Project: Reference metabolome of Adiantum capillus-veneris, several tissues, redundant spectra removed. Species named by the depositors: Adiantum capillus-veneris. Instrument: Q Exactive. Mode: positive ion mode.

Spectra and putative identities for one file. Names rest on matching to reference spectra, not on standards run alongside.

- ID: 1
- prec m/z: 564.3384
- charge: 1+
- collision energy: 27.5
mass_to_charge=55.019, intensity=19.5, label=C3H3O+
mass_to_charge=55.055, intensity=33.6, label=C4H7+
mass_to_charge=57.034, intensity=22.8, label=C3H5O+
mass_to_charge=61.029, intensity=18.6, label=C2H5O2+
mass_to_charge=67.055, intensity=90.8, label=C5H7+
mass_to_charge=69.034, intensity=40.4, label=C4H5O+
mass_to_charge=69.071, intensity=48.0, label=C5H9+
mass_to_charge=79.055, intensity=74.8, label=C6H7+
mass_to_charge=81.034, intensity=40.1, label=C5H5O+
mass_to_charge=81.071, intensity=100.0, label=C6H9+
mass_to_charge=83.086, intensity=25.3, label=C6H11+
mass_to_charge=85.029, intensity=22.5, label=C4H5O2+
mass_to_charge=91.055, intensity=58.2, label=C7H7+
mass_to_charge=93.071, intensity=84.4, label=C7H9+
mass_to_charge=95.086, intensity=49.3, label=C7H11+
mass_to_charge=97.065, intensity=34.5, label=C6H9O+
mass_to_charge=105.071, intensity=51.3, label=C8H9+
mass_to_charge=107.086, intensity=56.4, label=C8H11+
mass_to_charge=109.029, intensity=21.3, label=C6H5O2+
mass_to_charge=119.086, intensity=44.1, label=C9H11+
mass_to_charge=121.102, intensity=34.0, label=C9H13+
mass_to_charge=127.039, intensity=26.8, label=C6H7O3+
mass_to_charge=131.086, intensity=37.1, label=C10H11+
mass_to_charge=133.101, intensity=30.2, label=C10H13+
mass_to_charge=135.117, intensity=36.0, label=C10H15+
mass_to_charge=145.101, intensity=38.7, label=C11H13+
mass_to_charge=147.117, intensity=23.3, label=C11H15+
mass_to_charge=149.096, intensity=19.9, label=C10H13O+
mass_to_charge=149.133, intensity=26.5, label=C11H17+
mass_to_charge=159.117, intensity=40.6, label=C12H15+
mass_to_charge=163.112, intensity=20.1, label=C11H15O+
mass_to_charge=177.127, intensity=33.3, label=C12H17O+
mass_to_charge=255.159, intensity=44.8, label=C14H23O4+
mass_to_charge=269.175, intensity=92.0, label=C15H25O4+
mass_to_charge=275.201, intensity=65.2, label=C18H27O2+
mass_to_charge=349.238, intensity=87.2
//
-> C27H50NO11+; most likely C27H46O11 as [M+NH4]+. No structure assigned. Confidence 0.94.

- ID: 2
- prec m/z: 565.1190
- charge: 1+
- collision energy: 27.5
mass_to_charge=69.034, intensity=6.9, label=C4H5O+
mass_to_charge=81.034, intensity=8.6, label=C5H5O+
mass_to_charge=85.029, intensity=12.0, label=C4H5O2+
mass_to_charge=87.008, intensity=5.4, label=C3H3O3+
mass_to_charge=97.029, intensity=4.1, label=C5H5O2+
mass_to_charge=109.029, intensity=6.3, label=C6H5O2+
mass_to_charge=127.039, intensity=10.4, label=C6H7O3+
mass_to_charge=153.018, intensity=6.3, label=C7H5O4+
mass_to_charge=285.039, intensity=4.3, label=C15H9O6+
mass_to_charge=299.147, intensity=5.4
mass_to_charge=302.043, intensity=10.5, label=C15H10O7+•
mass_to_charge=317.066, intensity=100.0, label=C16H13O7+
mass_to_charge=317.156, intensity=4.7
//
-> Isorhamnetin 3-(6''-malonylglucoside), COc1cc(-c2oc3cc(O)cc(O)c3c(=O)c2OC2OC(COC(=O)CC(=O)O)C(O)C(O)C2O)ccc1O or a close isomer (C25H24O15, [M+H]+). Class: Flavonoids. Confidence 0.90.
Candidates for C25H24O15 [M+H]+, with the chance of each: Isorhamnetin 3-(6''-malonylglucoside), COc1cc(-c2oc3cc(O)cc(O)c3c(=O)c2OC2OC(COC(=O)CC(=O)O)C(O)C(O)C2O)ccc1O, p=0.48 | other, p=0.52

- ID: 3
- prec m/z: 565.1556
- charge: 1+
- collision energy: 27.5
mass_to_charge=121.029, intensity=100.0, label=C7H5O2+
mass_to_charge=163.039, intensity=16.2
mass_to_charge=203.034, intensity=21.9, label=C11H7O4+
mass_to_charge=294.053, intensity=21.3, label=C17H10O5+•
mass_to_charge=295.060, intensity=86.6, label=C17H11O5+
mass_to_charge=307.060, intensity=53.2, label=C18H11O5+
mass_to_charge=308.068, intensity=17.4, label=C18H12O5+•
mass_to_charge=309.076, intensity=18.7, label=C18H13O5+
mass_to_charge=321.076, intensity=46.0, label=C19H13O5+
mass_to_charge=325.071, intensity=73.3, label=C18H13O6+
mass_to_charge=333.077, intensity=22.3
mass_to_charge=335.092, intensity=22.9, label=C20H15O5+
mass_to_charge=337.071, intensity=49.4, label=C19H13O6+
mass_to_charge=345.077, intensity=13.5
mass_to_charge=349.071, intensity=48.4
mass_to_charge=351.087, intensity=23.1, label=C20H15O6+
mass_to_charge=361.071, intensity=29.6
mass_to_charge=363.087, intensity=26.9
mass_to_charge=367.082, intensity=13.4
mass_to_charge=373.069, intensity=13.9
mass_to_charge=379.081, intensity=75.2
mass_to_charge=391.081, intensity=50.9
mass_to_charge=397.092, intensity=22.1, label=C21H17O8+
mass_to_charge=409.092, intensity=68.9
mass_to_charge=427.103, intensity=89.6, label=C22H19O9+
mass_to_charge=433.091, intensity=14.9
mass_to_charge=445.108, intensity=13.2
mass_to_charge=457.113, intensity=15.3, label=C23H21O10+
mass_to_charge=469.114, intensity=19.2, label=C24H21O10+ (C2H8O4 lost)
mass_to_charge=475.110, intensity=12.7
mass_to_charge=481.114, intensity=39.5, label=C25H21O10+ (CH8O4 lost)
mass_to_charge=493.113, intensity=22.7, label=C26H21O10+ (H8O4 lost)
mass_to_charge=499.125, intensity=28.1, label=C25H23O11+ (CH6O3 lost)
mass_to_charge=511.124, intensity=73.0, label=C26H23O11+ (3 H2O lost)
mass_to_charge=529.135, intensity=42.1, label=C26H25O12+ (2 H2O lost)
mass_to_charge=547.147, intensity=16.2, label=C26H27O13+ (H2O lost)
//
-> [M+H]+, C26H28O14, O=c1cc(-c2ccc(O)cc2)oc2c(C3OC(CO)C(O)C(O)C3O)c(O)c(C3OCC(O)C(O)C3O)c(O)c12, Isoschaftoside [level 2] Could also be Schaftoside (O=c1cc(-c2ccc(O)cc2)oc2c(C3OCC(O)C(O)C3O)c(O)c(C3OC(CO)C(O)C(O)C3O)c(O)c12).

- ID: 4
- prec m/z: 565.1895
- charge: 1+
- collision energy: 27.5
mass_to_charge=149.023, intensity=5.5, label=C8H5O3+
mass_to_charge=261.074, intensity=2.4, label=C12H14NaO5+
mass_to_charge=275.111, intensity=2.4, label=C10H20NaO7+
mass_to_charge=299.126, intensity=7.1, label=C16H20NaO4+
mass_to_charge=317.137, intensity=17.3, label=C16H22NaO5+
mass_to_charge=479.189, intensity=14.2, label=C22H32NaO10+ (C3H2O3 lost)
mass_to_charge=521.200, intensity=52.9, label=C24H34NaO11+ (CO2 lost)
mass_to_charge=565.189, intensity=100.0, label=precursor
//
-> C25H34NaO13+; most likely C25H34O13 as [M+Na]+. No structure assigned. Confidence 0.96.

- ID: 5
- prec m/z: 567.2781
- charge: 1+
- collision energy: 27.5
mass_to_charge=79.055, intensity=1.6, label=C6H7+
mass_to_charge=81.071, intensity=2.0, label=C6H9+
mass_to_charge=93.071, intensity=1.1, label=C7H9+
mass_to_charge=331.100, intensity=3.7, label=C12H20NaO9+
mass_to_charge=373.148, intensity=1.4, label=C15H26NaO9+
mass_to_charge=387.164, intensity=1.3, label=C16H28NaO9+
mass_to_charge=405.223, intensity=1.4
mass_to_charge=455.189, intensity=1.2, label=C20H32NaO10+
mass_to_charge=469.205, intensity=6.1, label=C21H34NaO10+ (C6H10O lost)
mass_to_charge=549.267, intensity=25.8, label=C27H42NaO10+ (H2O lost)
mass_to_charge=550.271, intensity=1.2
mass_to_charge=567.278, intensity=100.0, label=precursor
//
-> C27H44NaO11+; most likely C27H44O11 as [M+Na]+. No structure assigned. Confidence 0.97.

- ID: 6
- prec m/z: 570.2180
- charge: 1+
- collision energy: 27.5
mass_to_charge=91.055, intensity=10.8, label=C7H7+
mass_to_charge=97.065, intensity=4.3, label=C6H9O+
mass_to_charge=103.055, intensity=4.9, label=C8H7+
mass_to_charge=105.070, intensity=4.4, label=C8H9+
mass_to_charge=119.049, intensity=12.2, label=C8H7O+
mass_to_charge=131.049, intensity=5.9, label=C9H7O+
mass_to_charge=133.029, intensity=5.3, label=C8H5O2+
mass_to_charge=137.060, intensity=33.1, label=C8H9O2+
mass_to_charge=147.044, intensity=14.0, label=C9H7O2+
mass_to_charge=158.036, intensity=7.5
mass_to_charge=161.060, intensity=11.4, label=C10H9O2+
mass_to_charge=162.068, intensity=9.9
mass_to_charge=173.060, intensity=12.4, label=C11H9O2+
mass_to_charge=175.039, intensity=4.4, label=C10H7O3+
mass_to_charge=177.055, intensity=5.3, label=C10H9O3+
mass_to_charge=186.032, intensity=4.8
mass_to_charge=201.055, intensity=100.0, label=C12H9O3+
mass_to_charge=219.065, intensity=33.3, label=C12H11O4+
mass_to_charge=231.066, intensity=5.6, label=C13H11O4+
mass_to_charge=233.060, intensity=5.0, label=C16H9O2+
mass_to_charge=234.067, intensity=4.2
mass_to_charge=237.091, intensity=4.7, label=C16H13O2+
mass_to_charge=250.063, intensity=4.8
mass_to_charge=265.086, intensity=9.6, label=C17H13O3+
mass_to_charge=292.073, intensity=4.2
mass_to_charge=293.081, intensity=9.4, label=C18H13O4+
mass_to_charge=297.112, intensity=4.5
mass_to_charge=305.080, intensity=4.9
mass_to_charge=307.096, intensity=8.9, label=C19H15O4+
mass_to_charge=323.091, intensity=8.8
mass_to_charge=325.107, intensity=52.1
mass_to_charge=337.106, intensity=8.3
mass_to_charge=343.117, intensity=9.6
mass_to_charge=355.117, intensity=27.1
//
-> C26H36NO13+; most likely C26H32O13 as [M+NH4]+. No structure assigned. Confidence 0.97.
Candidates for C26H32O13 [M+NH4]+, with the chance of each: COc1cc(C=CC(=O)O)ccc1OC(CO)C(O)c1ccc(OC2OC(CO)C(O)C(O)C2O)c(OC)c1, p=0.08 | COc1cc(C(OC2OC(CO)C(O)C(O)C2O)C(CO)Oc2ccc(C=CC(=O)O)cc2OC)ccc1O (in silico), p=0.05 | other, p=0.87

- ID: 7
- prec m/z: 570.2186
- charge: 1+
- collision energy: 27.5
mass_to_charge=70.066, intensity=9.5
mass_to_charge=85.029, intensity=5.8, label=C4H5O2+
mass_to_charge=91.055, intensity=20.8, label=C7H7+
mass_to_charge=95.049, intensity=6.9, label=C6H7O+
mass_to_charge=103.055, intensity=9.1, label=C8H7+
mass_to_charge=105.070, intensity=6.7, label=C8H9+
mass_to_charge=119.050, intensity=21.9, label=C8H7O+
mass_to_charge=130.042, intensity=6.7
mass_to_charge=131.049, intensity=11.8, label=C9H7O+
mass_to_charge=133.065, intensity=9.8, label=C9H9O+
mass_to_charge=137.060, intensity=100.0, label=C8H9O2+
mass_to_charge=145.065, intensity=6.3, label=C10H9O+
mass_to_charge=147.044, intensity=28.7, label=C9H7O2+
mass_to_charge=149.060, intensity=9.4, label=C9H9O2+
mass_to_charge=150.068, intensity=7.1
mass_to_charge=151.076, intensity=8.0, label=C9H11O2+
mass_to_charge=161.060, intensity=26.0, label=C10H9O2+
mass_to_charge=162.068, intensity=34.5, label=C10H10O2+•
mass_to_charge=173.060, intensity=14.3, label=C11H9O2+
mass_to_charge=177.055, intensity=10.2, label=C10H9O3+
mass_to_charge=179.071, intensity=9.1, label=C10H11O3+
mass_to_charge=193.050, intensity=8.5, label=C10H9O4+
mass_to_charge=201.055, intensity=64.1, label=C12H9O3+
mass_to_charge=207.066, intensity=5.7, label=C11H11O4+
mass_to_charge=219.065, intensity=38.7, label=C12H11O4+
mass_to_charge=233.060, intensity=6.1, label=C16H9O2+
mass_to_charge=233.118, intensity=5.8, label=C14H17O3+
mass_to_charge=237.091, intensity=5.7, label=C16H13O2+
mass_to_charge=265.086, intensity=8.8, label=C17H13O3+
mass_to_charge=293.081, intensity=8.5, label=C18H13O4+
mass_to_charge=307.097, intensity=11.3, label=C19H15O4+
mass_to_charge=323.092, intensity=20.8
mass_to_charge=325.107, intensity=35.3
mass_to_charge=337.107, intensity=10.7
mass_to_charge=343.118, intensity=19.5, label=C19H19O6+
mass_to_charge=355.117, intensity=32.7
//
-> Composition C26H36NO13+; not identified further. Confidence 0.99.

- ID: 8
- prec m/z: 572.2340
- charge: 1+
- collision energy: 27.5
mass_to_charge=61.029, intensity=15.3, label=C2H5O2+
mass_to_charge=67.055, intensity=6.2, label=C5H7+
mass_to_charge=69.034, intensity=8.3, label=C4H5O+
mass_to_charge=81.034, intensity=48.0, label=C5H5O+
mass_to_charge=85.029, intensity=16.5, label=C4H5O2+
mass_to_charge=91.039, intensity=6.7, label=C3H7O3+
mass_to_charge=91.055, intensity=20.2, label=C7H7+
mass_to_charge=93.070, intensity=9.4, label=C7H9+
mass_to_charge=95.086, intensity=6.4, label=C7H11+
mass_to_charge=97.029, intensity=10.5, label=C5H5O2+
mass_to_charge=97.066, intensity=9.5, label=C6H9O+
mass_to_charge=119.050, intensity=11.1, label=C8H7O+
mass_to_charge=119.086, intensity=17.1, label=C9H11+
mass_to_charge=121.065, intensity=15.4, label=C8H9O+
mass_to_charge=137.060, intensity=69.9, label=C8H9O2+
mass_to_charge=137.096, intensity=10.1, label=C9H13O+
mass_to_charge=147.044, intensity=18.9, label=C9H7O2+
mass_to_charge=149.060, intensity=20.4, label=C9H9O2+
mass_to_charge=161.060, intensity=53.3, label=C10H9O2+
mass_to_charge=163.076, intensity=6.1, label=C10H11O2+
mass_to_charge=165.091, intensity=19.8, label=C10H13O2+
mass_to_charge=173.060, intensity=7.8, label=C11H9O2+
mass_to_charge=175.076, intensity=10.1, label=C11H11O2+
mass_to_charge=179.070, intensity=16.2, label=C10H11O3+
mass_to_charge=183.102, intensity=8.8, label=C10H15O3+
mass_to_charge=203.070, intensity=31.8, label=C12H11O3+
mass_to_charge=221.080, intensity=23.6, label=C12H13O4+
mass_to_charge=253.086, intensity=6.1, label=C16H13O3+
mass_to_charge=257.118, intensity=12.7, label=C16H17O3+
mass_to_charge=285.111, intensity=11.6
mass_to_charge=301.144, intensity=7.3, label=C18H21O4+
mass_to_charge=327.123, intensity=16.9
mass_to_charge=345.134, intensity=11.5, label=C19H21O6+
mass_to_charge=392.209, intensity=10.7, label=C21H30NO6+
mass_to_charge=393.189, intensity=6.8
mass_to_charge=410.218, intensity=100.0, label=C21H32NO7+
//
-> Composition C26H38NO13+; not identified further. Confidence 0.91.

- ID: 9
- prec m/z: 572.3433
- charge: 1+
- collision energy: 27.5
mass_to_charge=55.055, intensity=13.6, label=C4H7+
mass_to_charge=67.055, intensity=17.2, label=C5H7+
mass_to_charge=69.034, intensity=14.0, label=C4H5O+
mass_to_charge=69.071, intensity=34.1, label=C5H9+
mass_to_charge=79.055, intensity=16.2, label=C6H7+
mass_to_charge=81.034, intensity=21.9, label=C5H5O+
mass_to_charge=81.071, intensity=38.5, label=C6H9+
mass_to_charge=85.029, intensity=50.8, label=C4H5O2+
mass_to_charge=91.055, intensity=12.1, label=C7H7+
mass_to_charge=93.071, intensity=26.2, label=C7H9+
mass_to_charge=95.086, intensity=33.4, label=C7H11+
mass_to_charge=97.029, intensity=15.2, label=C5H5O2+
mass_to_charge=97.065, intensity=11.5, label=C6H9O+
mass_to_charge=105.070, intensity=37.8, label=C8H9+
mass_to_charge=107.086, intensity=21.3, label=C8H11+
mass_to_charge=109.029, intensity=20.9, label=C6H5O2+
mass_to_charge=109.102, intensity=26.7, label=C8H13+
mass_to_charge=119.086, intensity=28.2, label=C9H11+
mass_to_charge=121.102, intensity=26.3, label=C9H13+
mass_to_charge=123.117, intensity=11.1, label=C9H15+
mass_to_charge=127.039, intensity=33.4, label=C6H7O3+
mass_to_charge=133.101, intensity=13.4, label=C10H13+
mass_to_charge=145.050, intensity=19.1, label=C6H9O4+
mass_to_charge=145.101, intensity=18.2, label=C11H13+
mass_to_charge=147.117, intensity=27.8, label=C11H15+
mass_to_charge=159.029, intensity=16.2, label=C6H7O5+
mass_to_charge=159.117, intensity=16.4, label=C12H15+
mass_to_charge=161.133, intensity=19.7, label=C12H17+
mass_to_charge=163.148, intensity=18.6, label=C12H19+
mass_to_charge=173.132, intensity=15.8, label=C13H17+
mass_to_charge=175.148, intensity=13.8, label=C13H19+
mass_to_charge=177.164, intensity=12.5, label=C13H21+
mass_to_charge=187.148, intensity=28.0, label=C14H19+
mass_to_charge=189.164, intensity=24.5, label=C14H21+
mass_to_charge=201.164, intensity=11.3, label=C15H21+
mass_to_charge=271.242, intensity=100.0, label=C20H31+
//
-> C29H50NO10+; most likely C29H46O10 as [M+NH4]+. No structure assigned. Class: Prenol lipids. Confidence 0.97.

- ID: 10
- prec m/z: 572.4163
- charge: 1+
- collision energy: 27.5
mass_to_charge=55.019, intensity=6.4, label=C3H3O+
mass_to_charge=55.055, intensity=36.9, label=C4H7+
mass_to_charge=57.034, intensity=10.1, label=C3H5O+
mass_to_charge=57.071, intensity=40.4, label=C4H9+
mass_to_charge=67.055, intensity=36.1, label=C5H7+
mass_to_charge=69.071, intensity=25.3, label=C5H9+
mass_to_charge=71.086, intensity=35.0, label=C5H11+
mass_to_charge=79.055, intensity=24.2, label=C6H7+
mass_to_charge=81.071, intensity=40.8, label=C6H9+
mass_to_charge=83.086, intensity=27.4, label=C6H11+
mass_to_charge=85.102, intensity=11.0, label=C6H13+
mass_to_charge=89.060, intensity=6.8
mass_to_charge=91.055, intensity=23.4, label=C7H7+
mass_to_charge=93.070, intensity=27.9, label=C7H9+
mass_to_charge=95.050, intensity=8.5, label=C6H7O+
mass_to_charge=95.086, intensity=29.7, label=C7H11+
mass_to_charge=97.102, intensity=15.3, label=C7H13+
mass_to_charge=99.008, intensity=15.1, label=C4H3O3+
mass_to_charge=105.070, intensity=21.7, label=C8H9+
mass_to_charge=107.086, intensity=21.1, label=C8H11+
mass_to_charge=109.029, intensity=10.3, label=C6H5O2+
mass_to_charge=109.102, intensity=18.6, label=C8H13+
mass_to_charge=117.070, intensity=11.1, label=C9H9+
mass_to_charge=119.086, intensity=15.1, label=C9H11+
mass_to_charge=121.101, intensity=9.0, label=C9H13+
mass_to_charge=133.101, intensity=27.8, label=C10H13+
mass_to_charge=151.112, intensity=12.2, label=C10H15O+
mass_to_charge=161.096, intensity=12.7, label=C11H13O+
mass_to_charge=171.081, intensity=6.3, label=C12H11O+
mass_to_charge=179.108, intensity=6.9, label=C11H15O2+
mass_to_charge=225.112, intensity=11.5, label=C12H17O4+
mass_to_charge=281.139, intensity=10.7, label=C15H21O5+
mass_to_charge=299.149, intensity=87.4, label=C15H23O6+
mass_to_charge=313.274, intensity=100.0, label=C19H37O3+
mass_to_charge=537.379, intensity=33.5, label=C31H53O7+ (H2O + NH3 lost)
mass_to_charge=566.908, intensity=10.6
//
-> C31H58NO8+; most likely C31H54O8 as [M+NH4]+. No structure assigned. Confidence 0.98.

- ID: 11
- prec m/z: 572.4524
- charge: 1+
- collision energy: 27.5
mass_to_charge=55.055, intensity=8.6, label=C4H7+
mass_to_charge=59.050, intensity=6.7, label=C3H7O+
mass_to_charge=67.055, intensity=33.7, label=C5H7+
mass_to_charge=69.071, intensity=10.5, label=C5H9+
mass_to_charge=79.055, intensity=23.9, label=C6H7+
mass_to_charge=81.071, intensity=36.7, label=C6H9+
mass_to_charge=83.086, intensity=10.1, label=C6H11+
mass_to_charge=87.045, intensity=7.2, label=C4H7O2+
mass_to_charge=89.060, intensity=7.3
mass_to_charge=91.055, intensity=15.2, label=C7H7+
mass_to_charge=93.070, intensity=30.1, label=C7H9+
mass_to_charge=95.086, intensity=35.5, label=C7H11+
mass_to_charge=97.065, intensity=7.2, label=C6H9O+
mass_to_charge=97.102, intensity=4.8, label=C7H13+
mass_to_charge=105.070, intensity=100.0, label=C8H9+
mass_to_charge=107.086, intensity=15.6, label=C8H11+
mass_to_charge=109.102, intensity=10.8, label=C8H13+
mass_to_charge=111.081, intensity=6.7, label=C7H11O+
mass_to_charge=119.086, intensity=9.2, label=C9H11+
mass_to_charge=121.102, intensity=26.4, label=C9H13+
mass_to_charge=123.117, intensity=6.0, label=C9H15+
mass_to_charge=131.086, intensity=5.3, label=C10H11+
mass_to_charge=133.087, intensity=4.7
mass_to_charge=133.101, intensity=16.0, label=C10H13+
mass_to_charge=135.117, intensity=16.8, label=C10H15+
mass_to_charge=137.096, intensity=4.2, label=C9H13O+
mass_to_charge=149.132, intensity=4.5, label=C11H17+
mass_to_charge=215.180, intensity=9.8, label=C16H23+
mass_to_charge=233.191, intensity=8.4, label=C16H25O+
mass_to_charge=249.185, intensity=28.5, label=C16H25O2+
mass_to_charge=251.201, intensity=65.9, label=C16H27O2+
mass_to_charge=267.195, intensity=8.9
mass_to_charge=269.212, intensity=18.7, label=C16H29O3+
mass_to_charge=285.207, intensity=4.3, label=C16H29O4+
mass_to_charge=311.164, intensity=7.8
//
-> C32H62NO7+; most likely C32H58O7 as [M+NH4]+. No structure assigned. Confidence 0.92.

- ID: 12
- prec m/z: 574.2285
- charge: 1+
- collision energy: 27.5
mass_to_charge=69.071, intensity=10.0, label=C5H9+
mass_to_charge=86.097, intensity=88.5, label=C5H12N+
mass_to_charge=122.037, intensity=4.1
mass_to_charge=132.102, intensity=26.7, label=C6H14NO2+
mass_to_charge=137.060, intensity=45.6, label=C8H9O2+
mass_to_charge=161.060, intensity=14.2, label=C10H9O2+
mass_to_charge=194.073, intensity=7.0
mass_to_charge=203.070, intensity=14.6, label=C12H11O3+
mass_to_charge=205.065, intensity=7.8, label=C15H9O+
mass_to_charge=215.070, intensity=5.7, label=C13H11O3+
mass_to_charge=219.080, intensity=4.9, label=C16H11O+
mass_to_charge=222.068, intensity=9.5
mass_to_charge=237.092, intensity=16.2, label=C16H13O2+
mass_to_charge=250.062, intensity=6.3
mass_to_charge=261.088, intensity=4.0
mass_to_charge=265.086, intensity=41.2, label=C17H13O3+
mass_to_charge=279.102, intensity=8.7, label=C18H15O3+
mass_to_charge=282.090, intensity=4.9
mass_to_charge=297.112, intensity=100.0, label=C18H17O4+
mass_to_charge=307.096, intensity=28.9, label=C19H15O4+
mass_to_charge=311.128, intensity=8.7, label=C19H19O4+
mass_to_charge=339.123, intensity=77.1, label=C20H19O5+
mass_to_charge=424.212, intensity=28.8, label=C25H30NO5+
//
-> Formula only (level 4): ion C29H36NO11+; adduct uncertain.
